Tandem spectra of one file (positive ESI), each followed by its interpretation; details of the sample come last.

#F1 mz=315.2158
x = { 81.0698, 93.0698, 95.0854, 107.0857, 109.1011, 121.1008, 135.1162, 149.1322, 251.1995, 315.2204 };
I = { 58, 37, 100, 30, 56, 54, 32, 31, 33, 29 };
label = ["C6H9+", "C7H9+", "C7H11+", "C8H11+", "C8H13+", "C9H13+ (C8H18O5 lost)", "C10H15+ (C7H16O5 lost)", "C11H17+ (C6H14O5 lost)", "C16H27O2+ (CH2O2 + H2O lost)", ""]
Result: Level 3: related to the [M+H-H2O]+ ion of Brassylic acid, O=C(O)CCCCCCCCCCCC(=O)O, with +C4H8O2 (+88.0524 Da). That gives C17H31O5+. The formula is firmer than the structure. tR 295 s.

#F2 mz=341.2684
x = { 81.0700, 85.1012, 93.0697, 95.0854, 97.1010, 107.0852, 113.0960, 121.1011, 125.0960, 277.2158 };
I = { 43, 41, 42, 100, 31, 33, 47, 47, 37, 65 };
label = ["C6H9+", "C6H13+", "C7H9+", "C7H11+", "C7H13+", "C8H11+", "C7H13O+", "C9H13+", "", ""]
Result: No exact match. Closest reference: FA 18:2;O ([M+H]+ 297.2424), shifted by +44.0262 (+C2H4O). Likely C20H36O4, observed as [M+H]+. Treat the relationship as a lead only. tR 347 s.

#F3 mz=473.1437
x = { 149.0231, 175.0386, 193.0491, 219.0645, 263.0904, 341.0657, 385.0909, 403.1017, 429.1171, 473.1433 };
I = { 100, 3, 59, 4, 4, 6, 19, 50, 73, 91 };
label = ["C8H5O3+", "", "C10H9O4+", "C12H11O4+", "", "C18H13O7+ (C6H12O3 lost)", "C20H17O8+ (C4H8O2 lost)", "C20H19O9+ (C4H6O lost)", "C22H21O9+ (C2H4O lost)", "C24H25O10+ (precursor)"]
Result: Ion formula probably C24H25O10+. (p = 0.81). tR 302 s.

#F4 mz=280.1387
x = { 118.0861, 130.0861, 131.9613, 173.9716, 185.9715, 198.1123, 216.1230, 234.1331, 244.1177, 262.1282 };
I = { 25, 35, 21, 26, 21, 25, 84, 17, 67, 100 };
label = ["C5H12NO2+ (C6H10O5 lost)", "C6H12NO2+ (C5H10O5 lost)", "", "", "", "C10H16NO3+ (CH6O4 lost)", "C10H18NO4+ (CH2O2 + H2O lost)", "C10H20NO5+ (CH2O2 lost)", "C11H18NO5+ (2 H2O lost)", "C11H20NO6+ (H2O lost)"]
Result: Ion C11H22NO7+, likely [M+H]+ of C11H21NO7; structure open. Likely class: Carboxylic acids and derivatives. (p = 0.95). tR 23 s.
Ranked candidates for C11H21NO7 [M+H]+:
  0.15 N-(1-Deoxy-1-fructosyl)valine, CC(C)C(NCC1(O)OC(CO)C(O)C1O)C(=O)O
  0.08 CC(C)C(NCC(=O)C(O)C(O)C(O)CO)C(=O)O
  0.07 N-(1-deoxy-fructopyranos-1-yl)-valine betaine, CC(C)C(NCC1(O)OCC(O)C(O)C1O)C(=O)O
  0.70 something else

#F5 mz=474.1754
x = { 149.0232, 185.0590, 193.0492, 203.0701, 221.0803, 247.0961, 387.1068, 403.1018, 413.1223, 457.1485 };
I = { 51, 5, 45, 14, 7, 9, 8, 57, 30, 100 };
label = ["C8H5O3+", "C12H9O2+", "C10H9O4+", "C12H11O3+", "C12H13O4+", "C14H15O4+", "C20H19O8+ (C4H9NO lost)", "C20H19O9+ (C4H9N lost)", "C22H21O8+ (C2H7NO lost)", "C24H25O9+ (NH3 lost)"]
Result: Ion C24H28NO9+, likely [M+NH4]+ of C24H24O9; structure open. (p = 0.99). tR 334 s.

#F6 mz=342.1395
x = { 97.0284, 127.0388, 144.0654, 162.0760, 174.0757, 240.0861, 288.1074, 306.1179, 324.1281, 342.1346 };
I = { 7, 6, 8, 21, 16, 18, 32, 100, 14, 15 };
label = ["C5H5O2+", "C6H7O3+", "C6H10NO3+ (C6H14O7 lost)", "C6H12NO4+ (C6H12O6 lost)", "C7H12NO4+ (C5H12O6 lost)", "C11H14NO5+ (CH10O5 lost)", "C12H18NO7+ (3 H2O lost)", "C12H20NO8+ (2 H2O lost)", "C12H22NO9+ (H2O lost)", ""]
Result: Ion C12H24NO10+, likely [M+H]+ of C12H23NO10; structure open. (p = 0.97). tR 23 s.

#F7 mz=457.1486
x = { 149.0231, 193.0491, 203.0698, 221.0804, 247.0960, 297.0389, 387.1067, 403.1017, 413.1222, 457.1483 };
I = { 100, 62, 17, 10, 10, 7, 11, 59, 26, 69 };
label = ["C8H5O3+", "C10H9O4+", "C12H11O3+", "C12H13O4+", "C14H15O4+", "C16H9O6+ (C8H16O3 lost)", "C20H19O8+ (C4H6O lost)", "C20H19O9+ (C4H6 lost)", "C22H21O8+ (C2H4O lost)", "C24H25O9+ (precursor)"]
Result: Composition C24H25O9+; not identified further. This ion alone may not settle the call. (p = 0.97) Possibly an in-source product of F5. tR 333 s.

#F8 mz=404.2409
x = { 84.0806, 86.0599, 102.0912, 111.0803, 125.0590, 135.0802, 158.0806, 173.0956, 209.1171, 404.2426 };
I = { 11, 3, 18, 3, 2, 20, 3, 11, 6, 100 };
label = ["C5H10N+", "C4H8NO+", "C5H12NO+", "C7H11O+", "C7H9O2+", "", "C7H12NO3+", "C12H13O+", "C12H17O3+ (C11H17NO2 lost)", "C23H34NO5+ (precursor)"]
Result: Ion C23H34NO5+, likely [M+H]+ of C23H33NO5; structure open. (p = 0.94). tR 205 s.
Ranked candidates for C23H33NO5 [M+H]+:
  0.10 CN(C)CC(O)COc1ccc(C(C)(C)c2ccc(OCC(O)CO)cc2)cc1 (in silico)
  0.09 CCNCC(O)COc1ccc(C(C)(C)c2ccc(OCC(O)CO)cc2)cc1 (in silico)
  0.81 something else

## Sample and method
Source given for the study: Homo sapiens
Instrument: Q Exactive
Sample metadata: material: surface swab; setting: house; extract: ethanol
Title: Homechem LCMS data
